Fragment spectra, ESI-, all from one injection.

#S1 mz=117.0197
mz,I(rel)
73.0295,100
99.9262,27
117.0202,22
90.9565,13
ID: Ion C4H5O4-, likely [M-H]- of C4H6O4; structure open. Observed at 52.4 min. Energy setting: 37.
Possible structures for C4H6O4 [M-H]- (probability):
- 37% Succinic acid, O=C(O)CCC(=O)O
- 6% Methylmalonic acid, CC(C(=O)O)C(=O)O
- 6% CC(O)C(=O)C(=O)O
- 51% not listed
Peak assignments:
- 117.0202 C4H5O4- precursor
- 73.0295 C3H5O2- loss of CO2

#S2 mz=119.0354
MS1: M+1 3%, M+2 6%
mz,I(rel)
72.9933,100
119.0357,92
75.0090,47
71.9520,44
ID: Composition C4H7O4-; not identified further. Observed at 52.5 min. Energy setting: 37.
Peak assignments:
- 119.0357 C4H7O4- precursor
- 75.0090 C2H3O3- loss of C2H4O
- 72.9933 C2HO3- loss of C2H6O

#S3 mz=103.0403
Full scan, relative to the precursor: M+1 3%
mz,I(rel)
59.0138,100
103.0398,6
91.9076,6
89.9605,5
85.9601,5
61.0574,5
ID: Composition C4H7O3-; not identified further. Observed at 52.6 min. Energy setting: 37.
Peak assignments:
- 103.0398 C4H7O3- precursor
- 59.0138 C2H3O2- loss of C2H4O

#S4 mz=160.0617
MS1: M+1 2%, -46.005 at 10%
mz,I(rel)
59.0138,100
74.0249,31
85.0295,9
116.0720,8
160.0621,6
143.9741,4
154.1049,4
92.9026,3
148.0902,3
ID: Composition C6H10NO4-; not identified further. Observed at 52.8 min. Energy setting: 37.
Peak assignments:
- 160.0621 C6H10NO4- precursor
- 116.0720 C5H10NO2- loss of CO2
- 85.0295 C4H5O2- loss of C2H5NO2
- 74.0249 C2H4NO2- loss of C4H6O2
- 59.0138 C2H3O2-

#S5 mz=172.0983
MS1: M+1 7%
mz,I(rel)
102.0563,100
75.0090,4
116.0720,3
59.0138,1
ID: Ion C8H14NO3-, likely [M-H]- of C8H15NO3; structure open. Class: Carboxylic acids and derivatives. Observed at 52.8 min. Energy setting: 37.
Peak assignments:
- 102.0563 C4H8NO2- loss of C4H6O
- 75.0090 C2H3O3- loss of C6H11N

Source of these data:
Sample origin: Mus musculus
Mass spectrometer: Thermo Q Exactive Plus Orbitrap
Run details: time: 60 min after glutamine; genotype: GLS2 knockout; treatment: 5 mM glutamine resupply after glutamine-free medium; material: primary hepatocytes; chromatography: Other; HILICpak VT50 2D column (150 mm x 2.0 mm, 5 µm particle size, Shodex, Japan)
Study: GLS2KO vs WT mouse hepatocytes
